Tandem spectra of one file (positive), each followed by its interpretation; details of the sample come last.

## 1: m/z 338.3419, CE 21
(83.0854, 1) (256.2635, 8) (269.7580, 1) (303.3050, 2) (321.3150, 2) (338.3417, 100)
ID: The ion is C22H44NO+. Estimated probability 0.98. It comes off at 411 s.
Annotated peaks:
338.3417: precursor
321.3150: C22H41O+ (NH3 lost)
303.3050: C22H39+ (H2O + NH3 lost)
256.2635: C16H34NO+ (C6H10 lost)
83.0854: C6H11+
Ranked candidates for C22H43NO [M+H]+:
N-cyclohexylhexadecanamide, CCCCCCCCCCCCCCCC(=O)NC1CCCCC1 (0.26)
other (0.74)

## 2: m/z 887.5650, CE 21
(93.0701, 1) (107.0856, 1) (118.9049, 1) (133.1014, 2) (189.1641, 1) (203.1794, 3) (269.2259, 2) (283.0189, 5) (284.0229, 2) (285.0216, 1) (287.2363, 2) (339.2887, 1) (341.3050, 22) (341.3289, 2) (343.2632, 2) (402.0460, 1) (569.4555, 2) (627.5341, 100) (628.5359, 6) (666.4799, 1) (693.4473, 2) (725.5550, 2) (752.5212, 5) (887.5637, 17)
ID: Ion C47H84O13P+, likely [M+H]+ of C47H83O13P; structure open. Likely class: Glycerophospholipids. Estimated probability 0.95. It comes off at 409 s.
Annotated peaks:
887.5637: precursor
627.5341: C41H71O4+
341.3050: C21H41O3+

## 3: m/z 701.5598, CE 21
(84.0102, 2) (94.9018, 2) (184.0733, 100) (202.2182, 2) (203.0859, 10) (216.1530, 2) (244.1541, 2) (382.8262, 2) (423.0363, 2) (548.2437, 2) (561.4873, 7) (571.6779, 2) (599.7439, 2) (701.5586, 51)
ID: SM 34:2;O2, C39H77N2O6P, [M+H]+; sphingomyelin by its class-specific fragments. It comes off at 415 s.
Annotated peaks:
701.5586: precursor
203.0859: C16H11+
184.0733: C5H15NO4P+

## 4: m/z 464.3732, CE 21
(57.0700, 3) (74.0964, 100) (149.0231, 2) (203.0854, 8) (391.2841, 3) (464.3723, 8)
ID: Ion formula probably C28H50NO4+. Estimated probability 0.78. It comes off at 409 s.
Annotated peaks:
464.3723: precursor
74.0964: C4H12N+

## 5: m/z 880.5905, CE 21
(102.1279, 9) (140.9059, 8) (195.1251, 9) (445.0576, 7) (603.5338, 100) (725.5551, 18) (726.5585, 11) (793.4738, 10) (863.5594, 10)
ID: [M+NH4]+ of PI 36:2, C45H83O13P (rule-based lipid annotation). Sum composition; the individual chains are not resolved. It comes off at 409 s.
Annotated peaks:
725.5551: C42H77O9+ (C3H10NO4P lost)
603.5338: C39H71O4+
102.1279: C6H16N+

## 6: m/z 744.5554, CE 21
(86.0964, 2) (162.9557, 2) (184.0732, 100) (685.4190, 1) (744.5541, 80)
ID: Ion C41H79NO8P+, likely [M+H]+ of C41H78NO8P; structure open. Likely class: Glycerophospholipids. Estimated probability 1.00. It comes off at 412 s.
Annotated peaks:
744.5541: precursor
184.0732: C5H15NO4P+

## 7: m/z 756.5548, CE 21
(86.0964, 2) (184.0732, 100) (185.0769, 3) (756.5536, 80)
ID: Ion C42H79NO8P+, likely [M+H]+ of C42H78NO8P; structure open. Likely class: Glycerophospholipids. Estimated probability 0.95. It comes off at 408 s.
Annotated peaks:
756.5536: precursor
184.0732: C5H15NO4P+

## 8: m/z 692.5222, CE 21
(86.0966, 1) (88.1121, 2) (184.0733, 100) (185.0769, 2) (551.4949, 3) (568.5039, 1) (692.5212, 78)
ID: [M+H]+ of PC 29:0, C37H74NO8P (rule-based lipid annotation). Sum composition; the individual chains are not resolved. It comes off at 414 s.
Annotated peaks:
692.5212: precursor
184.0733: C5H15NO4P+

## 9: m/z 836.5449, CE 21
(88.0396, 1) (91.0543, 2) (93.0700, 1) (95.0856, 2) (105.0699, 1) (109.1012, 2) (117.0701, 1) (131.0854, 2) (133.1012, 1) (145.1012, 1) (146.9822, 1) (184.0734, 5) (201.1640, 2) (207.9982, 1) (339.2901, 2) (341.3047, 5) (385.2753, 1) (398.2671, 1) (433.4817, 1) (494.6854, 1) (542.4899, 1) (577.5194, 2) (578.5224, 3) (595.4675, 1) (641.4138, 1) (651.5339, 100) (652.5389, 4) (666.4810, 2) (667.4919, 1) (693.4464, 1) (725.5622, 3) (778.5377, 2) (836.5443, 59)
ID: Lipid: PS 40:6 (C46H78NO10P, [M+H]+). Only the total of carbons and double bonds is known. It comes off at 413 s.
Annotated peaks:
836.5443: precursor
341.3047: C21H41O3+

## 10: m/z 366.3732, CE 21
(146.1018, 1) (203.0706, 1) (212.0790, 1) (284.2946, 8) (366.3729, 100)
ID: The ion is C24H48NO+. Estimated probability 0.97. It comes off at 413 s.
Annotated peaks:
366.3729: precursor
284.2946: C18H38NO+ (C6H10 lost)
Ranked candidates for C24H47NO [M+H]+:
N-cyclohexyloctadecanamide, CCCCCCCCCCCCCCCCCC(=O)NC1CCCCC1 (0.11)
N-(3-ethylcyclobutyl)octadecanamide, CCCCCCCCCCCCCCCCCC(=O)NC1CC(CC)C1 (0.03)
other (0.86)

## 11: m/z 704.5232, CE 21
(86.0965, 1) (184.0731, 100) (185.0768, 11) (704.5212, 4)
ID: Lipid PC 30:1 (C38H74NO8P, [M+H]+); chains and positions are not fixed. Estimated probability 0.98. It comes off at 414 s.
Annotated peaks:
704.5212: precursor
184.0731: C5H15NO4P+

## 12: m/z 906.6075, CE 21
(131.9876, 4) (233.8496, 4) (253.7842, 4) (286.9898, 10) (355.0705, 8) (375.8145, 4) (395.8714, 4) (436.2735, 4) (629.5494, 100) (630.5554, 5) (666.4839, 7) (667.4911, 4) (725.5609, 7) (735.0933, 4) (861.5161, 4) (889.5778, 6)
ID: Level 3: PI 38:3 | C47H85O13P | [M+NH4]+. It comes off at 412 s.
Annotated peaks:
889.5778: C47H86O13P+ (NH3 lost)
725.5609: C46H78O4P+ (CH11NO9 lost)
666.4839: C38H69NO6P+
629.5494: C41H73O4+

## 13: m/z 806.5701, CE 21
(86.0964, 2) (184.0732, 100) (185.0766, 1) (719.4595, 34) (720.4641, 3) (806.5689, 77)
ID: Lipid: PC 38:6 (C46H80NO8P, [M+H]+). It comes off at 417 s.
Annotated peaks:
806.5689: precursor
184.0732: C5H15NO4P+

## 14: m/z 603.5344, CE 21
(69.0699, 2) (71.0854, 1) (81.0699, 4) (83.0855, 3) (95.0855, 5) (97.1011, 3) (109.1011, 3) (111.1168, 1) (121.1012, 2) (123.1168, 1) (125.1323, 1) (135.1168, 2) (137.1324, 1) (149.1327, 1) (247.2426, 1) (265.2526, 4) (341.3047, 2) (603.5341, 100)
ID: The ion is C39H71O4+. Likely class: Glycerolipids. Estimated probability 1.00. It comes off at 410 s.
Annotated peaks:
603.5341: precursor
341.3047: C21H41O3+
265.2526: C18H33O+
247.2426: C18H31+
149.1327: C11H17+
137.1324: C10H17+
135.1168: C10H15+
125.1323: C9H17+
123.1168: C9H15+
121.1012: C9H13+
111.1168: C8H15+
109.1011: C8H13+
97.1011: C7H13+
95.0855: C7H11+
83.0855: C6H11+
81.0699: C6H9+
71.0854: C5H11+
69.0699: C5H9+

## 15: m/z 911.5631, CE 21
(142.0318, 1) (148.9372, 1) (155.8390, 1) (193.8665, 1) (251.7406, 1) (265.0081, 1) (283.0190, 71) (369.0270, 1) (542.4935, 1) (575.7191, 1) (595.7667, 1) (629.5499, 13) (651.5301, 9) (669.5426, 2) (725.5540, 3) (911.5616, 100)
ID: Lipid PI 38:3 (C47H85O13P, [M+Na]+); chains and positions are not fixed. Estimated probability 0.95. It comes off at 413 s.
Annotated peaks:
911.5616: precursor
629.5499: C41H73O4+
283.0190: C6H13NaO9P+

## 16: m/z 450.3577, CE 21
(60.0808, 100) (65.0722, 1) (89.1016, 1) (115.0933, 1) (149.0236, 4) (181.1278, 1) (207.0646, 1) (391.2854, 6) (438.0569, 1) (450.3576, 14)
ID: The ion is C27H48NO4+. Estimated probability 0.97. It comes off at 408 s.
Annotated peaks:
450.3576: precursor
60.0808: C3H10N+

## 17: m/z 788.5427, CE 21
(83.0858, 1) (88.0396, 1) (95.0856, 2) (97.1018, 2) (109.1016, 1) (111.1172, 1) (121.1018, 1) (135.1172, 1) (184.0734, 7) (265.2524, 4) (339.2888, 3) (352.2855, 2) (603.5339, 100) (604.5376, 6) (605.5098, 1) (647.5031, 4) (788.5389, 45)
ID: Fragments are those of a phosphatidylserine. Mass fits PS 36:2, C42H78NO10P, as [M+H]+. Only the total of carbons and double bonds is known. It comes off at 412 s.
Annotated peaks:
788.5389: precursor
603.5339: C39H71O4+ (C3H8NO6P lost)
265.2524: C18H33O+

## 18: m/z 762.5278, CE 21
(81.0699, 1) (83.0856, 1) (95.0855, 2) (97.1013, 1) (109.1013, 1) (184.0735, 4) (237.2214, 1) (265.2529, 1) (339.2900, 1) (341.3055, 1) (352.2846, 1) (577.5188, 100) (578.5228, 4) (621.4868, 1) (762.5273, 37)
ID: [M+H]+ of PS 34:1, C40H76NO10P (rule-based lipid annotation). Sum composition; the individual chains are not resolved. It comes off at 413 s.
Annotated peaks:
762.5273: precursor
577.5188: C37H69O4+ (C3H8NO6P lost)

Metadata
Source: Homo sapiens; human cytomegalovirus
Instrument: Thermo Orbitrap Exploris 240
Study design: Human foreskin fibroblasts infected with HCMV were treated with the viral DNA synthesis inhibitor phosphonoacetic acid or water vehicle. The study tests whether late viral gene expression is required for the increase in phosphatidylcholine lipids seen in infection.
Sample metadata: strain: primary human foreskin fibroblasts (HFF); treatment: HCMV infection with vehicle (water); time: 72 hours post infection; method: positive mode, reversed phase C18; material: cultured primary fibroblast cells
Data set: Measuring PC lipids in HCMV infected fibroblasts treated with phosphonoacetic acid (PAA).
